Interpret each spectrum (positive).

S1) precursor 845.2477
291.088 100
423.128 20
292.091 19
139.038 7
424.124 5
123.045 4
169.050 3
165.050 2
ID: Ion formula C40H45O20+; adduct and structure open. Retention 2.0 min.
Structure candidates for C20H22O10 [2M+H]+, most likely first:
- Oc1ccc(C2Oc3cc(OC4OCC(O)C(O)C4O)cc(O)c3CC2O)cc1O (0.30)
- OCC1OC(Oc2cc(O)c3c(c2)OC(c2ccc(O)c(O)c2)C(O)C3)C(O)C1O (0.08)
- something else (0.62)
Peaks:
- 423.128 C20H23O10+
- 291.088 C15H15O6+
- 139.038 C7H7O3+
- 123.045 C7H7O2+

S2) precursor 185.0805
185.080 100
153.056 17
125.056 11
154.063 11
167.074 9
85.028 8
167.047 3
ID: Ion formula C9H13O4+; adduct and structure open. May be an in-source fragment. Retention 2.2 min.
Peaks:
- 185.080 precursor
- 153.056 C8H9O3+ (CH4O lost)
- 85.028 C4H5O2+

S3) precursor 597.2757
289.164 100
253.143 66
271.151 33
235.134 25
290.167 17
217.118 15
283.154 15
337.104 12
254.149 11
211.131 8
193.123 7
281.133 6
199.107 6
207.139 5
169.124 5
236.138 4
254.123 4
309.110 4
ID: Ion C26H45O15+, likely [M+H]+ of C26H44O15; structure open. Retention 2.8 min.
Peaks:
- 309.110 C19H17O4+
- 289.164 C14H25O6+
- 283.154 C15H23O5+
- 281.133 C22H17+
- 271.151 C21H19+
- 253.143 C14H21O4+
- 235.134 C14H19O3+
- 211.131 C12H19O3+
- 207.139 C13H19O2+
- 193.123 C12H17O2+

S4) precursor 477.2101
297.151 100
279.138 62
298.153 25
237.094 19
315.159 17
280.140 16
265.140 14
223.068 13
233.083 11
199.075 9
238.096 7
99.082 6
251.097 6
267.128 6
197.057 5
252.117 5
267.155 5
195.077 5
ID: Ion C25H33O9+, likely [M+H]+ of C25H32O9; structure open. Retention 3.3 min.
Peaks:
- 315.159 C19H23O4+
- 297.151 C19H21O3+
- 279.138 C19H19O2+
- 237.094 C16H13O2+
- 233.083 C13H13O4+
- 199.075 C13H11O2+
- 99.082 C6H11O+

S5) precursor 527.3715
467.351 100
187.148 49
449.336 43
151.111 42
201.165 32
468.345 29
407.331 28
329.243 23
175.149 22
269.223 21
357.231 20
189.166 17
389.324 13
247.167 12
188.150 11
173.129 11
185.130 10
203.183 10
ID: Ion formula C33H51O5+; adduct and structure open. Retention 7.9 min.
Structure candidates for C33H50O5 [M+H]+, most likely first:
- COC(=O)C12CCC3(C)C(=CCC4C5(C)CCC(=O)C(C)(C)C5CCC43C)C1CC(C)(C)C(OC(C)=O)C2 (0.06)
- COC(=O)C12CCC(C)=C(C=CC34OC3(C)CCC3C(C)(C)C(OC(C)=O)CCC34C)C1CC(C)(C)CC2 (0.05)
- something else (0.89)
Peaks:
- 467.351 C31H47O3+ (C2H4O2 lost)
- 407.331 C29H43O+
- 247.167 C16H23O2+
- 201.165 C15H21+
- 187.148 C14H19+
- 175.149 C13H19+
- 151.111 C10H15O+

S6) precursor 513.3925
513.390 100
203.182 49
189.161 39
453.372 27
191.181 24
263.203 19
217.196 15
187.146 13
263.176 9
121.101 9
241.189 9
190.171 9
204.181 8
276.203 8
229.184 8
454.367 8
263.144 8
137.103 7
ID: Ion formula C33H53O4+; adduct and structure open. Retention 9.0 min.
Peaks:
- 513.390 precursor
- 453.372 C31H49O2+ (C2H4O2 lost)
- 263.203 C17H27O2+
- 263.144 C19H19O+
- 217.196 C16H25+
- 203.182 C15H23+
- 191.181 C14H23+
- 187.146 C14H19+
- 121.101 C9H13+

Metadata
Sample origin: Homo sapiens
MS platform: maXis
Sample: method: reverse phase C18, positive ESI, maXis II; clinical group: deceased; treatment: decomposition of donor body outdoors; extract: 80% methanol; material: skin swab
Project: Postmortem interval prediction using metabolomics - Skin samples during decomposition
